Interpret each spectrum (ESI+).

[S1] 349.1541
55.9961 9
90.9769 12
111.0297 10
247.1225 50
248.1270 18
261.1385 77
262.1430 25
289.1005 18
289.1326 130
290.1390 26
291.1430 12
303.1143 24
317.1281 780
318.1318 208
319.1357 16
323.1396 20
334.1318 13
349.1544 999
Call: The ion is C21H21N2O3+. (p = 0.99). It comes off at 13.9 min.
Structure candidates for C21H20N2O3 [M+H]+, most likely first: COC(=O)C12CCC=C3CCC(=O)N(C=Cc4c1[nH]c1ccccc41)C32: 15%; CC=C1COC(OC)c2c1cc1n(c2=O)CCc2c-1[nH]c1ccccc21: 4%; CCC1=CN2CCc3c([nH]c4ccccc34)C2=CC1=C(C=O)C(=O)OC (in silico): 3%; other: 78%
Peak assignments: 247.1225 C17H15N2+; 261.1385 C18H17N2+ (loss of C3H4O3); 289.1326 C19H17N2O+ (loss of C2H4O2); 317.1281 C20H17N2O2+ (loss of CH4O); 349.1544 C21H21N2O3+ precursor

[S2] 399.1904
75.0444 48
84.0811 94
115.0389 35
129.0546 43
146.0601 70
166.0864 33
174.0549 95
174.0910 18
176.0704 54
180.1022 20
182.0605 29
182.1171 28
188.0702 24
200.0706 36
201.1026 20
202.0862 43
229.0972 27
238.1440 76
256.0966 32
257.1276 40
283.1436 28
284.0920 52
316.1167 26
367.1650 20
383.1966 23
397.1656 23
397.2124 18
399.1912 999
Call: C22H27N2O5+; most likely C22H26N2O5 as [M+H]+. No structure assigned. (p = 0.96). It comes off at 13.9 min.
Peak assignments: 75.0444 C3H7O2+; 84.0811 C5H10N+; 115.0389 C5H7O3+; 129.0546 C6H9O3+; 146.0601 C9H8NO+; 166.0864 C9H12NO2+; 174.0549 C10H8NO2+; 174.0910 C11H12NO+; 176.0704 C10H10NO2+; 180.1022 C10H14NO2+; 182.0605 C12H8NO+; 182.1171 C10H16NO2+; 188.0702 C11H10NO2+; 200.0706 C12H10NO2+; 201.1026 C12H13N2O+; 202.0862 C12H12NO2+; 229.0972 C13H13N2O2+; 238.1440 C13H20NO3+; 256.0966 C15H14NO3+; 257.1276 C15H17N2O2+; 283.1436 C17H19N2O2+; 284.0920 C16H14NO4+; 316.1167 C17H18NO5+ (loss of C5H9N); 367.1650 C21H23N2O4+ (loss of CH4O); 399.1912 C22H27N2O5+ precursor

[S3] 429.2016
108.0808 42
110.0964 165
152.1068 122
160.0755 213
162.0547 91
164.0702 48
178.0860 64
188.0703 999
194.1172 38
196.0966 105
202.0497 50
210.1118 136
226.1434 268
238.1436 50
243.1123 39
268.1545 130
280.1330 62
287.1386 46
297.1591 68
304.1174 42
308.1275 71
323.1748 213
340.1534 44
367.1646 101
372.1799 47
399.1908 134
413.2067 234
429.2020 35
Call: C23H29N2O6+; most likely C23H28N2O6 as [M+H]+. No structure assigned. (p = 0.94). It comes off at 14.1 min.
Peak assignments: 108.0808 C7H10N+; 110.0964 C7H12N+; 152.1068 C9H14NO+; 160.0755 C10H10NO+; 162.0547 C9H8NO2+; 164.0702 C9H10NO2+; 178.0860 C10H12NO2+; 188.0703 C11H10NO2+; 196.0966 C10H14NO3+; 202.0497 C11H8NO3+; 210.1118 C11H16NO3+; 226.1434 C12H20NO3+; 238.1436 C13H20NO3+; 268.1545 C14H22NO4+; 280.1330 C18H18NO2+; 287.1386 C16H19N2O3+; 297.1591 C18H21N2O2+; 304.1174 C16H18NO5+; 308.1275 C19H18NO3+; 323.1748 C20H23N2O2+; 340.1534 C20H22NO4+ (loss of C3H7NO2); 367.1646 C21H23N2O4+ (loss of C2H6O2); 372.1799 C21H26NO5+ (loss of C2H3NO); 399.1908 C22H27N2O5+ (loss of CH2O); 429.2020 C23H29N2O6+ precursor

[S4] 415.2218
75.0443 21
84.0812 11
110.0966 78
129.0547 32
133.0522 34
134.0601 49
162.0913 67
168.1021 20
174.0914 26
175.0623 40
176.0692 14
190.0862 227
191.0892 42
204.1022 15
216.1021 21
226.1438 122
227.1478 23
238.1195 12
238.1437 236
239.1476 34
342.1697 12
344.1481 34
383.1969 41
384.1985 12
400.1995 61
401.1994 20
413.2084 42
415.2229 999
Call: C23H31N2O5+; most likely C23H30N2O5 as [M+H]+. No structure assigned. (p = 0.99). It comes off at 14.0 min.
Peak assignments: 75.0443 C3H7O2+; 84.0812 C5H10N+; 110.0966 C7H12N+; 129.0547 C6H9O3+; 133.0522 C8H7NO+•; 134.0601 C8H8NO+; 162.0913 C10H12NO+; 168.1021 C9H14NO2+; 174.0914 C11H12NO+; 175.0623 C10H9NO2+•; 190.0862 C11H12NO2+; 204.1022 C12H14NO2+; 216.1021 C13H14NO2+; 226.1438 C12H20NO3+; 238.1437 C13H20NO3+; 342.1697 C20H24NO4+ (loss of C3H7NO); 344.1481 C19H22NO5+ (loss of C4H9N); 383.1969 C22H27N2O4+ (loss of CH4O); 400.1995 C22H28N2O5+•; 415.2229 C23H31N2O5+ precursor

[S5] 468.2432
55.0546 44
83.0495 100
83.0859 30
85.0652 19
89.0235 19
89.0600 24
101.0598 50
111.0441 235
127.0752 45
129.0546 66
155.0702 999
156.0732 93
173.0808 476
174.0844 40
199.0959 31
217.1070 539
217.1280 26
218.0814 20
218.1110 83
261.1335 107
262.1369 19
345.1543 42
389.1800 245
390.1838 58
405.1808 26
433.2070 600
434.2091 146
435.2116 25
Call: C20H38NO11+; most likely C20H34O11 as [M+NH4]+. No structure assigned. Class: Carboxylic acids and derivatives. (p = 0.97). It comes off at 14.0 min.
Structure candidates for C20H34O11 [M+NH4]+, most likely first: O=C(O)CCCCC(=O)OCCOCCOCCOCCOC(=O)CCCCC(=O)O: 7%; O=C(CCCCC(=O)OCCOCCOC(=O)CCCCC(=O)OCCO)OCCO (in silico): 5%; other: 88%
Peak assignments: 55.0546 C4H7+; 83.0495 C5H7O+; 101.0598 C5H9O2+; 111.0441 C6H7O2+; 127.0752 C7H11O2+; 129.0546 C6H9O3+; 155.0702 C8H11O3+; 173.0808 C8H13O4+; 217.1070 C10H17O5+; 261.1335 C12H21O6+; 389.1800 C18H29O9+ (loss of C2H9NO2); 433.2070 C20H33O10+ (loss of H2O + NH3)

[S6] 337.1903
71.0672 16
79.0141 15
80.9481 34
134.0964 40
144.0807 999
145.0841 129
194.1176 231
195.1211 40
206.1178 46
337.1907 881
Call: The ion is C21H25N2O2+. (p = 0.97). It comes off at 14.0 min.
Peak assignments: 134.0964 C9H12N+; 144.0807 C10H10N+; 194.1176 C11H16NO2+; 206.1178 C12H16NO2+; 337.1907 C21H25N2O2+ precursor

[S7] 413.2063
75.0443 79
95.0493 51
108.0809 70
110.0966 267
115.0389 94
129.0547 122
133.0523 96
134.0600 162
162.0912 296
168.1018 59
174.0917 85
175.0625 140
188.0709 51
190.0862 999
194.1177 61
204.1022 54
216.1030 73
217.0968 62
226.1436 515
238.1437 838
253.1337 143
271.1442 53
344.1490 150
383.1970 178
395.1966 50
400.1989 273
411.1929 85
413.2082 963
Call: C23H29N2O5+; most likely C23H28N2O5 as [M+H]+. No structure assigned. (p = 0.97). It comes off at 14.0 min.
Peak assignments: 75.0443 C3H7O2+; 95.0493 C6H7O+; 108.0809 C7H10N+; 110.0966 C7H12N+; 115.0389 C5H7O3+; 129.0547 C6H9O3+; 134.0600 C8H8NO+; 162.0912 C10H12NO+; 168.1018 C9H14NO2+; 174.0917 C11H12NO+; 175.0625 C10H9NO2+•; 188.0709 C11H10NO2+; 190.0862 C11H12NO2+; 194.1177 C11H16NO2+; 204.1022 C12H14NO2+; 216.1030 C13H14NO2+; 217.0968 C12H13N2O2+; 226.1436 C12H20NO3+; 238.1437 C13H20NO3+; 253.1337 C16H17N2O+; 271.1442 C16H19N2O2+; 344.1490 C19H22NO5+ (loss of C4H7N); 383.1970 C22H27N2O4+ (loss of CH2O); 395.1966 C23H27N2O4+ (loss of H2O); 400.1989 C22H28N2O5+•; 413.2082 C23H29N2O5+ precursor

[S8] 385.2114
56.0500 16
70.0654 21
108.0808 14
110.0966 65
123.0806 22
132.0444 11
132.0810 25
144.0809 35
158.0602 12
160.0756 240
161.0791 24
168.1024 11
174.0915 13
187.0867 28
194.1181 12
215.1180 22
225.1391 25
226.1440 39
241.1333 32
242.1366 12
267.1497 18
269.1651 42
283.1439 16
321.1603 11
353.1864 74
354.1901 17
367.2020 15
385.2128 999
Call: Formula C22H28N2O4, ion [M+H]+. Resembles Isorhynchophylline (CCC1CN2CCC3(C(=O)Nc4ccccc43)C2CC1C(=COC)C(=O)OC) but not peak for peak; possibly an isomer. Belongs to Organoheterocyclic compounds / Indolizidines. It comes off at 14.0 min.
Peak assignments: 56.0500 C3H6N+; 70.0654 C4H8N+; 108.0808 C7H10N+; 110.0966 C7H12N+; 132.0444 C8H6NO+; 132.0810 C9H10N+; 144.0809 C10H10N+; 158.0602 C10H8NO+; 160.0756 C10H10NO+; 168.1024 C9H14NO2+; 194.1181 C11H16NO2+; 215.1180 C13H15N2O+; 226.1440 C12H20NO3+; 241.1333 C15H17N2O+; 267.1497 C17H19N2O+; 269.1651 C17H21N2O+; 321.1603 C20H21N2O2+ (loss of C2H8O2); 353.1864 C21H25N2O3+ (loss of CH4O); 385.2128 C22H29N2O4+ precursor

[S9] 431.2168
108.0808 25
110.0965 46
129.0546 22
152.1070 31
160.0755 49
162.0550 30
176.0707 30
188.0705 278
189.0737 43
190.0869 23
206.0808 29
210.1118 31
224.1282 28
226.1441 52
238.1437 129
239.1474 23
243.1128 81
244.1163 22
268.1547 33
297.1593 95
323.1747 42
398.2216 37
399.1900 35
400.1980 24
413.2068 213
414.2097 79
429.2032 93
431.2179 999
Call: C23H31N2O6+; most likely C23H30N2O6 as [M+H]+. No structure assigned. (p = 0.92). It comes off at 14.0 min.
Peak assignments: 108.0808 C7H10N+; 110.0965 C7H12N+; 129.0546 C6H9O3+; 152.1070 C9H14NO+; 160.0755 C10H10NO+; 162.0550 C9H8NO2+; 176.0707 C10H10NO2+; 188.0705 C11H10NO2+; 190.0869 C11H12NO2+; 206.0808 C11H12NO3+; 210.1118 C11H16NO3+; 224.1282 C12H18NO3+; 226.1441 C12H20NO3+; 238.1437 C13H20NO3+; 243.1128 C14H15N2O2+; 268.1547 C14H22NO4+; 297.1593 C18H21N2O2+; 323.1747 C20H23N2O2+; 399.1900 C22H27N2O5+ (loss of CH4O); 413.2068 C23H29N2O5+ (loss of H2O); 431.2179 C23H31N2O6+ precursor

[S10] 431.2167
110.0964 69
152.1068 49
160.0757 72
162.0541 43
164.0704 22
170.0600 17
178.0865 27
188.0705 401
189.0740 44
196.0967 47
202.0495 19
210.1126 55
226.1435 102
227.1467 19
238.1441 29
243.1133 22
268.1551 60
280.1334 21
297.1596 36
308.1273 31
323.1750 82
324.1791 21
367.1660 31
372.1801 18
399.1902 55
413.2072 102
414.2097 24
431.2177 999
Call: C23H31N2O6+; most likely C23H30N2O6 as [M+H]+. No structure assigned. (p = 0.92). It comes off at 14.1 min.
Peak assignments: 110.0964 C7H12N+; 152.1068 C9H14NO+; 160.0757 C10H10NO+; 162.0541 C9H8NO2+; 164.0704 C9H10NO2+; 170.0600 C11H8NO+; 178.0865 C10H12NO2+; 188.0705 C11H10NO2+; 196.0967 C10H14NO3+; 202.0495 C11H8NO3+; 210.1126 C11H16NO3+; 226.1435 C12H20NO3+; 238.1441 C13H20NO3+; 243.1133 C14H15N2O2+; 268.1551 C14H22NO4+; 280.1334 C18H18NO2+; 297.1596 C18H21N2O2+; 323.1750 C20H23N2O2+; 367.1660 C21H23N2O4+ (loss of C2H8O2); 372.1801 C21H26NO5+ (loss of C2H5NO); 399.1902 C22H27N2O5+ (loss of CH4O); 413.2072 C23H29N2O5+ (loss of H2O); 431.2177 C23H31N2O6+ precursor

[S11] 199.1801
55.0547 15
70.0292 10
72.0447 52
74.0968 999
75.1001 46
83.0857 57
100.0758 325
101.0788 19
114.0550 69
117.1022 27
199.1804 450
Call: C11H23N2O+; most likely C11H22N2O as [M+H]+. No structure assigned. Class: Organic carbonic acids and derivatives. (p = 0.95). It comes off at 13.9 min.
Structure candidates for C11H22N2O [M+H]+, most likely first: 3-cyclohexyl-1,1-diethylurea, CCN(CC)C(=O)NC1CCCCC1: 20%; other: 80%
Peak assignments: 72.0447 C3H6NO+; 74.0968 C4H12N+; 83.0857 C6H11+; 100.0758 C5H10NO+ (loss of C6H13N); 199.1804 C11H23N2O+ precursor

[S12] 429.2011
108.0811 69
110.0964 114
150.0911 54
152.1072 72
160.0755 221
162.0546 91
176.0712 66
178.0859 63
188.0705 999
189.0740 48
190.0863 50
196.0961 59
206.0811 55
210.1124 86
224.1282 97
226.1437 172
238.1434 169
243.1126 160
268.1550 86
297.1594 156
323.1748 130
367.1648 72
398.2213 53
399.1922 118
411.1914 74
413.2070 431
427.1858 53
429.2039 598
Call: C23H29N2O6+; most likely C23H28N2O6 as [M+H]+. No structure assigned. (p = 0.94). It comes off at 14.0 min.
Peak assignments: 108.0811 C7H10N+; 110.0964 C7H12N+; 150.0911 C9H12NO+; 152.1072 C9H14NO+; 160.0755 C10H10NO+; 162.0546 C9H8NO2+; 176.0712 C10H10NO2+; 178.0859 C10H12NO2+; 188.0705 C11H10NO2+; 190.0863 C11H12NO2+; 196.0961 C10H14NO3+; 206.0811 C11H12NO3+; 210.1124 C11H16NO3+; 224.1282 C12H18NO3+; 226.1437 C12H20NO3+; 238.1434 C13H20NO3+; 243.1126 C14H15N2O2+; 268.1550 C14H22NO4+; 297.1594 C18H21N2O2+; 323.1748 C20H23N2O2+; 367.1648 C21H23N2O4+ (loss of C2H6O2); 399.1922 C22H27N2O5+ (loss of CH2O); 411.1914 C23H27N2O5+ (loss of H2O); 429.2039 C23H29N2O6+ precursor

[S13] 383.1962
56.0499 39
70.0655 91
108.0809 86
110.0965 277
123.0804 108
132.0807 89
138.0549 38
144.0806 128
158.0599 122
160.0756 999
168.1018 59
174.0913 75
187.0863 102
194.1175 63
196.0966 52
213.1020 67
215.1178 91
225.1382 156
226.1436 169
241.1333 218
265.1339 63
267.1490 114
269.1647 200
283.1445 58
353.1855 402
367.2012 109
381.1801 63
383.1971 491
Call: C22H27N2O4+; most likely C22H26N2O4 as [M+H]+. No structure assigned. (p = 0.95). It comes off at 14.1 min.
Peak assignments: 70.0655 C4H8N+; 108.0809 C7H10N+; 110.0965 C7H12N+; 123.0804 C8H11O+; 132.0807 C9H10N+; 144.0806 C10H10N+; 158.0599 C10H8NO+; 160.0756 C10H10NO+; 168.1018 C9H14NO2+; 174.0913 C11H12NO+; 187.0863 C11H11N2O+; 194.1175 C11H16NO2+; 196.0966 C10H14NO3+; 213.1020 C13H13N2O+; 215.1178 C13H15N2O+; 225.1382 C15H17N2+; 226.1436 C12H20NO3+; 241.1333 C15H17N2O+; 265.1339 C17H17N2O+; 267.1490 C17H19N2O+; 269.1647 C17H21N2O+; 283.1445 C17H19N2O2+; 353.1855 C21H25N2O3+ (loss of CH2O); 383.1971 C22H27N2O4+ precursor

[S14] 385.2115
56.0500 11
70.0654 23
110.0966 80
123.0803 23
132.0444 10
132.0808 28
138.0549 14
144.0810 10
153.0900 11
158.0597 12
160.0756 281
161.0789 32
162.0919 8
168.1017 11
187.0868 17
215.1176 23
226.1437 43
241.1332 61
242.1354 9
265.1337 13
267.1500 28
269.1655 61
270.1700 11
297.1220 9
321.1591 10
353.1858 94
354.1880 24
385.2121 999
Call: Putatively Isorhynchophylline (C22H28N2O4, [M+H]+): CCC1CN2CCC3(C(=O)Nc4ccccc43)C2CC1C(=COC)C(=O)OC. Belongs to Organoheterocyclic compounds > Indolizidines. It comes off at 13.9 min.
Peak assignments: 110.0966 C7H12N+; 132.0444 C8H6NO+; 132.0808 C9H10N+; 144.0810 C10H10N+; 158.0597 C10H8NO+; 160.0756 C10H10NO+; 215.1176 C13H15N2O+; 226.1437 C12H20NO3+; 241.1332 C15H17N2O+; 265.1337 C17H17N2O+; 267.1500 C17H19N2O+; 269.1655 C17H21N2O+ from *C1CC2N(CCC23C(=O)Nc2ccccc23)CC1CC; 353.1858 C21H25N2O3+ (loss of CH4O); 385.2121 C22H29N2O4+ precursor

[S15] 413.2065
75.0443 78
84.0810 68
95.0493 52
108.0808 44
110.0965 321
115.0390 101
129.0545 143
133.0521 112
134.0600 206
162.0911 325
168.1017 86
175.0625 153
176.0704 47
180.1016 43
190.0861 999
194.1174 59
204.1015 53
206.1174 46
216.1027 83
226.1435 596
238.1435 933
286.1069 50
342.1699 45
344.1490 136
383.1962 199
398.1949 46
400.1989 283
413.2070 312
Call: C23H29N2O5+; most likely C23H28N2O5 as [M+H]+. No structure assigned. (p = 0.97). It comes off at 13.9 min.
Peak assignments: 75.0443 C3H7O2+; 84.0810 C5H10N+; 95.0493 C6H7O+; 108.0808 C7H10N+; 110.0965 C7H12N+; 115.0390 C5H7O3+; 129.0545 C6H9O3+; 133.0521 C8H7NO+•; 134.0600 C8H8NO+; 162.0911 C10H12NO+; 168.1017 C9H14NO2+; 175.0625 C10H9NO2+•; 176.0704 C10H10NO2+; 180.1016 C10H14NO2+; 190.0861 C11H12NO2+; 194.1174 C11H16NO2+; 204.1015 C12H14NO2+; 206.1174 C12H16NO2+; 216.1027 C13H14NO2+; 226.1435 C12H20NO3+; 238.1435 C13H20NO3+; 286.1069 C16H16NO4+; 342.1699 C20H24NO4+ (loss of C3H5NO); 344.1490 C19H22NO5+ (loss of C4H7N); 383.1962 C22H27N2O4+ (loss of CH2O); 400.1989 C22H28N2O5+•; 413.2070 C23H29N2O5+ precursor

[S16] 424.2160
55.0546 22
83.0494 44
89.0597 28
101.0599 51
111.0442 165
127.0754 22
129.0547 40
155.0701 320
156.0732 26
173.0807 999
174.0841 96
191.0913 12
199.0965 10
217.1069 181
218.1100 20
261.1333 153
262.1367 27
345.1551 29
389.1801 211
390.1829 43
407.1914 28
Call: C18H34NO10+; most likely C18H30O10 as [M+NH4]+. No structure assigned. Class: Carboxylic acids and derivatives. (p = 0.99). It comes off at 13.9 min.
Structure candidates for C18H30O10 [M+NH4]+, most likely first: O=C(O)CCCCC(=O)OCCOCCOCCOC(=O)CCCCC(=O)O: 21%; O=C(CCCCC(=O)OCCOC(=O)CCCCC(=O)OCCO)OCCO: 5%; O=C(O)CCCCC(=O)OCCOCCOC(=O)CCCCC(=O)OCCO (in silico): 3%; other: 71%
Peak assignments: 83.0494 C5H7O+; 101.0599 C5H9O2+; 111.0442 C6H7O2+; 155.0701 C8H11O3+; 173.0807 C8H13O4+; 217.1069 C10H17O5+; 261.1333 C12H21O6+; 389.1801 C18H29O9+ (loss of H2O + NH3)

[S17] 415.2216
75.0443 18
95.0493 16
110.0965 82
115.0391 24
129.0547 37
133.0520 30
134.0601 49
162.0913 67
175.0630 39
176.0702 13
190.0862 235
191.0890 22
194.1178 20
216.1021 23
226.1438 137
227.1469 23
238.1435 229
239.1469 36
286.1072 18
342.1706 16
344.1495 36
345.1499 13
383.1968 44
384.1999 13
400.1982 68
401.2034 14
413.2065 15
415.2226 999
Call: C23H31N2O5+; most likely C23H30N2O5 as [M+H]+. No structure assigned. (p = 0.99). It comes off at 13.9 min.
Peak assignments: 75.0443 C3H7O2+; 95.0493 C6H7O+; 110.0965 C7H12N+; 115.0391 C5H7O3+; 129.0547 C6H9O3+; 133.0520 C8H7NO+•; 134.0601 C8H8NO+; 162.0913 C10H12NO+; 175.0630 C10H9NO2+•; 176.0702 C10H10NO2+; 190.0862 C11H12NO2+; 194.1178 C11H16NO2+; 216.1021 C13H14NO2+; 226.1438 C12H20NO3+; 238.1435 C13H20NO3+; 286.1072 C16H16NO4+; 342.1706 C20H24NO4+ (loss of C3H7NO); 344.1495 C19H22NO5+ (loss of C4H9N); 383.1968 C22H27N2O4+ (loss of CH4O); 400.1982 C22H28N2O5+•; 415.2226 C23H31N2O5+ precursor

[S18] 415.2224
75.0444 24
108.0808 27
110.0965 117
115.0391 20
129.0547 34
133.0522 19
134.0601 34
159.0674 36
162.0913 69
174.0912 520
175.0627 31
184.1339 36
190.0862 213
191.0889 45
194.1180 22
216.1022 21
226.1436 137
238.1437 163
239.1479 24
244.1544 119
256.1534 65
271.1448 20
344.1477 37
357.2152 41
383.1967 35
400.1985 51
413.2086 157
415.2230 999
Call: C23H31N2O5+; most likely C23H30N2O5 as [M+H]+. No structure assigned. (p = 0.97). It comes off at 14.1 min.
Peak assignments: 75.0444 C3H7O2+; 108.0808 C7H10N+; 110.0965 C7H12N+; 129.0547 C6H9O3+; 134.0601 C8H8NO+; 162.0913 C10H12NO+; 174.0912 C11H12NO+; 184.1339 C10H18NO2+; 190.0862 C11H12NO2+; 194.1180 C11H16NO2+; 216.1022 C13H14NO2+; 226.1436 C12H20NO3+; 238.1437 C13H20NO3+; 244.1544 C12H22NO4+; 256.1534 C13H22NO4+; 344.1477 C19H22NO5+ (loss of C4H9N); 383.1967 C22H27N2O4+ (loss of CH4O); 415.2230 C23H31N2O5+ precursor

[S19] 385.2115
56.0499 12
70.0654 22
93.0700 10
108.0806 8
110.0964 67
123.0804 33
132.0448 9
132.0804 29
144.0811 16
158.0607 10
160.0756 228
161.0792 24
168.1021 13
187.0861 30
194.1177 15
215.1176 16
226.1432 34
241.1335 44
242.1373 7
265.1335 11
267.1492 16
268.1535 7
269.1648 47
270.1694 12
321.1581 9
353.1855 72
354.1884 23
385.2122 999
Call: Level 2: Isorhynchophylline | C22H28N2O4 | [M+H]+ | CCC1CN2CCC3(C(=O)Nc4ccccc43)C2CC1C(=COC)C(=O)OC. (Indolizidines). It comes off at 14.0 min.
Peak assignments: 56.0499 C3H6N+; 70.0654 C4H8N+ pyrrolinium (proline/pyrrolidine immonium); 93.0700 C7H9+; 108.0806 C7H10N+; 110.0964 C7H12N+; 132.0448 C8H6NO+; 132.0804 C9H10N+; 144.0811 C10H10N+; 158.0607 C10H8NO+; 160.0756 C10H10NO+; 168.1021 C9H14NO2+; 194.1177 C11H16NO2+; 215.1176 C13H15N2O+; 226.1432 C12H20NO3+; 241.1335 C15H17N2O+; 265.1335 C17H17N2O+; 267.1492 C17H19N2O+; 269.1648 C17H21N2O+ from *C1CC2N(CCC23C(=O)Nc2ccccc23)CC1CC; 321.1581 C20H21N2O2+ (loss of C2H8O2); 353.1855 C21H25N2O3+ (loss of CH4O); 385.2122 C22H29N2O4+ precursor

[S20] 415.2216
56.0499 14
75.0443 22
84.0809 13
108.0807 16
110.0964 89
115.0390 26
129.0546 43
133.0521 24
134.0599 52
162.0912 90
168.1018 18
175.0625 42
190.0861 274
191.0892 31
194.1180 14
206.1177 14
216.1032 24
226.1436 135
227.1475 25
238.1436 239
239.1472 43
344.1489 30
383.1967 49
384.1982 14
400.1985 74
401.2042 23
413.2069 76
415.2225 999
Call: C23H31N2O5+; most likely C23H30N2O5 as [M+H]+. No structure assigned. (p = 0.99). It comes off at 13.9 min.
Peak assignments: 56.0499 C3H6N+; 75.0443 C3H7O2+; 84.0809 C5H10N+; 108.0807 C7H10N+; 110.0964 C7H12N+; 115.0390 C5H7O3+; 129.0546 C6H9O3+; 134.0599 C8H8NO+; 162.0912 C10H12NO+; 168.1018 C9H14NO2+; 175.0625 C10H9NO2+•; 190.0861 C11H12NO2+; 194.1180 C11H16NO2+; 206.1177 C12H16NO2+; 216.1032 C13H14NO2+; 226.1436 C12H20NO3+; 238.1436 C13H20NO3+; 344.1489 C19H22NO5+ (loss of C4H9N); 383.1967 C22H27N2O4+ (loss of CH4O); 400.1985 C22H28N2O5+•; 415.2225 C23H31N2O5+ precursor

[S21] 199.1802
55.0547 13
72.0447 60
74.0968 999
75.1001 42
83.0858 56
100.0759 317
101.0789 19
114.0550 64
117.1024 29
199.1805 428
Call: C11H23N2O+; most likely C11H22N2O as [M+H]+. No structure assigned. Class: Organic carbonic acids and derivatives. (p = 0.95). It comes off at 14.0 min.
Structure candidates for C11H22N2O [M+H]+, most likely first: 3-cyclohexyl-1,1-diethylurea, CCN(CC)C(=O)NC1CCCCC1: 20%; other: 80%
Peak assignments: 72.0447 C3H6NO+; 74.0968 C4H12N+; 83.0858 C6H11+; 100.0759 C5H10NO+ (loss of C6H13N); 199.1805 C11H23N2O+ precursor

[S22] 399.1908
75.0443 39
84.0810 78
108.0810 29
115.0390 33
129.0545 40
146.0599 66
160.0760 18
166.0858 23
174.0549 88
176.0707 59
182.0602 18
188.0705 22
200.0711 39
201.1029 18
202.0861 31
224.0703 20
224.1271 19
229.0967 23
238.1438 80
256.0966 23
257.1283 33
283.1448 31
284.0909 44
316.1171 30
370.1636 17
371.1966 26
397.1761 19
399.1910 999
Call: C22H27N2O5+; most likely C22H26N2O5 as [M+H]+. No structure assigned. (p = 0.96). It comes off at 13.9 min.
Peak assignments: 75.0443 C3H7O2+; 84.0810 C5H10N+; 108.0810 C7H10N+; 115.0390 C5H7O3+; 129.0545 C6H9O3+; 146.0599 C9H8NO+; 160.0760 C10H10NO+; 166.0858 C9H12NO2+; 174.0549 C10H8NO2+; 176.0707 C10H10NO2+; 182.0602 C12H8NO+; 188.0705 C11H10NO2+; 200.0711 C12H10NO2+; 201.1029 C12H13N2O+; 202.0861 C12H12NO2+; 224.0703 C14H10NO2+; 224.1271 C12H18NO3+; 229.0967 C13H13N2O2+; 238.1438 C13H20NO3+; 256.0966 C15H14NO3+; 257.1283 C15H17N2O2+; 283.1448 C17H19N2O2+; 284.0909 C16H14NO4+; 316.1171 C17H18NO5+ (loss of C5H9N); 370.1636 C21H24NO5+ (loss of CH3N); 371.1966 C21H27N2O4+ (loss of CO); 399.1910 C22H27N2O5+ precursor

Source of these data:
Source: Mitragyna speciosa
Instrument: Q Exactive Plus
Method: positive mode, Q Exactive Plus
Material: leaf
Strain: red vein
Title: Mitragyna speciosa alkaloid fraction from MeOH crude extract
MassIVE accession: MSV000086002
